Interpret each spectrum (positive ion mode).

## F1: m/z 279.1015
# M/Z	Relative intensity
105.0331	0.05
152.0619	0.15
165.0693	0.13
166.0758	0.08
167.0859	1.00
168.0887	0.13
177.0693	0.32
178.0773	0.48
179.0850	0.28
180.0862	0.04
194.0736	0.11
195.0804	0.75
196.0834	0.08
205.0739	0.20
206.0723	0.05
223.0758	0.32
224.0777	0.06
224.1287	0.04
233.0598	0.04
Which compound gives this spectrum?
Composition C18H15O3+; not identified further. Observed at 420 s.
Peak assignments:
  105.0331 C7H5O+ (loss of C11H10O2)
  152.0619 C12H8+•
  165.0693 C13H9+ (loss of C5H6O3)
  167.0859 C13H11+ (loss of C5H4O3)
  177.0693 C14H9+ (loss of C4H6O3)
  178.0773 C14H10+•
  179.0850 C14H11+ (loss of C4H4O3)
  194.0736 C14H10O+•
  195.0804 C14H11O+ (loss of C4H4O2)
  223.0758 C15H11O2+ (loss of C3H4O)
  233.0598 C16H9O2+ (loss of C2H6O)

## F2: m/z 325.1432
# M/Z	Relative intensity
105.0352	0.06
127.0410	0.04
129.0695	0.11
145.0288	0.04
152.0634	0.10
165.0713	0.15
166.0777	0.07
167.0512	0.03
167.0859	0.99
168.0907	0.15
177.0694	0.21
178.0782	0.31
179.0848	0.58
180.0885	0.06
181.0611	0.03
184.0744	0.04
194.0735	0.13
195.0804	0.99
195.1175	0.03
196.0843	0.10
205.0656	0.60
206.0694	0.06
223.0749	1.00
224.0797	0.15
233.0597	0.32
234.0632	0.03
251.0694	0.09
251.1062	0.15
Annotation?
Ion C20H21O4+, likely [M+H]+ of C20H20O4; structure open. Observed at 425 s.
Peak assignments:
  129.0695 C10H9+ (loss of C10H12O4)
  167.0859 C13H11+ (loss of C7H10O4)
  177.0694 C14H9+ (loss of C6H12O4)
  178.0782 C14H10+•
  179.0848 C14H11+ (loss of C6H10O4)
  194.0735 C14H10O+•
  195.0804 C14H11O+ (loss of C6H10O3)
  205.0656 C15H9O+ (loss of C5H12O3)
  223.0749 C15H11O2+ (loss of C5H10O2)
  251.1062 C17H15O2+ (loss of C3H6O2)
Possible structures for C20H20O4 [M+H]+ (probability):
  diethyl (E)-2,3-diphenylbut-2-enedioate, CCOC(=O)C(=C(C(=O)OCC)c1ccccc1)c1ccccc1, p=0.34
  other, p=0.66

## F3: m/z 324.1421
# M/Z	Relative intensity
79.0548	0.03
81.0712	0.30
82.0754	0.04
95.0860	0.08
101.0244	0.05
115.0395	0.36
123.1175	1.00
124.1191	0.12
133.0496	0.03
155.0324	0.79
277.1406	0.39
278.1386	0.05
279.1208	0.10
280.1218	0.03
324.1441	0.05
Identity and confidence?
Ion C14H23NNaO6+, likely [M+Na]+ of C14H23NO6; structure open. Observed at 380 s.
Peak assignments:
  95.0860 C7H11+
  101.0244 C4H5O3+
  115.0395 C5H7O3+
  123.1175 C9H15+
  155.0324 C5H8NaO4+ (loss of C9H15NO2)
  279.1208 C13H20NaO5+ (loss of CH3NO)
  324.1441 precursor

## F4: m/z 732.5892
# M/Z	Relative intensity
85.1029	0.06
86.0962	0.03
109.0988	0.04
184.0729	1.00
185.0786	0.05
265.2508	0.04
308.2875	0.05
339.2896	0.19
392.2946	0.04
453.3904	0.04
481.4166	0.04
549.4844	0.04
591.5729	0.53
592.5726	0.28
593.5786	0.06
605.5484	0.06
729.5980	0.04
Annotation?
Composition C41H83NO7P+; not identified further. Observed at 576 s.
Peak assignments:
  184.0729 C5H15NO4P+
  339.2896 C21H39O3+
  591.5729 C39H75O3+ (loss of C2H8NO4P)
  605.5484 C39H73O4+ (loss of C2H10NO3P)

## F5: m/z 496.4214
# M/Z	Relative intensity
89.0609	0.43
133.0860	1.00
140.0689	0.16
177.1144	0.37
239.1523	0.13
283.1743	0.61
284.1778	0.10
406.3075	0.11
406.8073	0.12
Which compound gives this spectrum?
Composition C26H58NO7+; not identified further. Observed at 511 s.
Peak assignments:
  283.1743 C12H27O7+

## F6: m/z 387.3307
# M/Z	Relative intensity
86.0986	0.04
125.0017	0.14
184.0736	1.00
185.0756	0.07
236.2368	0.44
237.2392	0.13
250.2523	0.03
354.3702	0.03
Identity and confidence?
No annotation. Observed at 590 s.

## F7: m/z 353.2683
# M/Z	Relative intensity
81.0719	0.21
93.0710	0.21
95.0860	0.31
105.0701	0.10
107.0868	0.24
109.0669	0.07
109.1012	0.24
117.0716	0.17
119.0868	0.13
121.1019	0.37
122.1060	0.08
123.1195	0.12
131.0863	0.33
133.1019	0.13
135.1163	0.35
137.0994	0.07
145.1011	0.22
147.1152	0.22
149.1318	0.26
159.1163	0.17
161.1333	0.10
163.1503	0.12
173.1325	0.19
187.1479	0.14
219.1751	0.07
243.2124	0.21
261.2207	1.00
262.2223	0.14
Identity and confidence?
Ion C21H37O4+, likely [M+H]+ of C21H36O4; structure open. Observed at 411 s.
Peak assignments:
  93.0710 C7H9+
  95.0860 C7H11+
  105.0701 C8H9+
  109.1012 C8H13+
  121.1019 C9H13+
  131.0863 C10H11+
  133.1019 C10H13+
  135.1163 C10H15+
  145.1011 C11H13+
  149.1318 C11H17+
  159.1163 C12H15+ (loss of C9H22O4)
  161.1333 C12H17+ (loss of C9H20O4)
  173.1325 C13H17+ (loss of C8H20O4)
  187.1479 C14H19+ (loss of C7H18O4)
  219.1751 C15H23O+ (loss of C6H14O3)
  261.2207 C18H29O+ (loss of C3H8O3)

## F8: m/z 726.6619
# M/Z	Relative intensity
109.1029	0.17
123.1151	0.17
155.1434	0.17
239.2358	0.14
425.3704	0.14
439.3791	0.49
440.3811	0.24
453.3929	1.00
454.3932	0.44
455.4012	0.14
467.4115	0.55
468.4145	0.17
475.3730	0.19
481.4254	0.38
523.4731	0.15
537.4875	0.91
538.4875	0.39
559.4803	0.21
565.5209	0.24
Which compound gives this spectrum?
Composition C44H88NO6+; not identified further. Observed at 642 s.
Peak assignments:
  155.1434 C10H19O+
  439.3791 C27H51O4+
  453.3929 C28H53O4+
  467.4115 C29H55O4+
  481.4254 C30H57O4+
  523.4731 C33H63O4+
  537.4875 C34H65O4+ (loss of C10H23NO2)
  565.5209 C36H69O4+ (loss of C8H19NO2)

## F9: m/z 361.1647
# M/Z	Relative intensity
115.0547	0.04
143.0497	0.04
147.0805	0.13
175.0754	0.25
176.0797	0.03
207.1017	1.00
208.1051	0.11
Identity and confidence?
Ion C20H25O6+, likely [M+H]+ of C20H24O6; structure open. Observed at 340 s.
Peak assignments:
  115.0547 C9H7+
  143.0497 C10H7O+
  147.0805 C10H11O+
  175.0754 C11H11O2+ (loss of C9H14O4)
  207.1017 C12H15O3+ (loss of C8H10O3)
Possible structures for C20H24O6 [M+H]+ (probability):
  COc1cc(C2CC(C)c3cc(OC)c(O)c(OC)c32)cc(OC)c1O, p=0.25
  COc1cc(C2CCCc3cc(OC)c(O)c(OC)c32)cc(OC)c1O (in silico), p=0.10
  other, p=0.65

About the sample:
Source given for the study: food metagenome
Mass spectrometer: maXis
Sample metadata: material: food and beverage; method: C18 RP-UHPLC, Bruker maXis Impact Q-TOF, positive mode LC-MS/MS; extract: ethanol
Study: Global Foodomics dataset 3500
Tags: food
Repository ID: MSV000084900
